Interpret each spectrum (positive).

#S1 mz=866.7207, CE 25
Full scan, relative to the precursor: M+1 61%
>50%: 81.0704 [C6H9+]; 569.4551 [C37H61O4+]; 571.4711 [C37H63O4+]; 573.4866 [C37H65O4+]; 597.4866 [C39H65O4+]
10-50%: 79.0547 [C6H7+]; 83.0860 [C6H11+]; 93.0703 [C7H9+]; 95.0858 [C7H11+]; 107.0857 [C8H11+]; 109.1014 [C8H13+]; 119.0854 [C9H11+]; 121.1012 [C9H13+]; 123.1169 [C9H15+]; 133.1010 [C10H13+]; 135.1166 [C10H15+]; 161.1324 [C12H17+]; 163.1479 [C12H19+]; 175.1477 [C13H19+]; 243.2109 [C18H27+]; 337.2730 [C21H37O3+]; 595.4708 [C39H63O4+]
triacylglycerol; TG 52:7; C55H92O6; [M+NH4]+. Sum composition; the individual chains are not resolved. Retention 15.0 min.

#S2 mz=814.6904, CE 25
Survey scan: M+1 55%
>50%: 547.4711 [C35H63O4+]
10-50%: 81.0703 [C6H9+]; 93.0702 [C7H9+]; 95.0859 [C7H11+]; 109.1014 [C8H13+]; 121.1012 [C9H13+]; 123.1170 [C9H15+]; 313.2729 [C19H37O3+]; 515.4081; 517.4241 [C33H57O4+]; 519.4400 [C33H59O4+]; 541.4240 [C35H57O4+]; 569.4550 [C37H61O4+]; 573.4865 [C37H65O4+]; 575.5019 [C37H67O4+]; 601.5197 [C39H69O4+]
<10%: 107.0857 [C8H11+]; 135.1166 [C10H15+]; 233.1895 [C16H25O+]; 337.2726; 493.4249 [C31H57O4+]; 543.4413 [C35H59O4+]
triacylglycerol; TG 48:5; C51H88O6; [M+NH4]+. Retention 15.1 min.

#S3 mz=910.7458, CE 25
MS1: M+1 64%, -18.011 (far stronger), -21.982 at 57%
>50%: 599.5027; 601.5184
10-50%: 81.0703 [C6H9+]; 88.1125 [C5H14N+]; 95.0859 [C7H11+]
<10%: 83.0859 [C6H11+]; 93.0702 [C7H9+]; 97.1014; 107.0857 [C8H11+]; 109.1014 [C8H13+]; 121.1012 [C9H13+]; 123.1168 [C9H15+]; 133.1010; 135.1166 [C10H15+]; 149.1323; 163.1478; 263.2364 [C18H31O+]; 337.2726 [C19H38NaO3+]; 549.4869; 573.4880; 597.4865; 613.4807
Composition C55H101NNaO7+; not identified further. This ion alone may not settle the call. Retention 15.1 min.

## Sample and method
Organism: Mus musculus
Acquired on: Thermo Q Exactive Plus Orbitrap
This injection: genotype: wild type; treatment: 24 h fasting, no NAC; material: liver; method: positive mode, reversed phase C18; chromatography: Reversed phase; ACQUITY UPLC CSH C18 (100 x 2.1mm,1.7um)
Dataset: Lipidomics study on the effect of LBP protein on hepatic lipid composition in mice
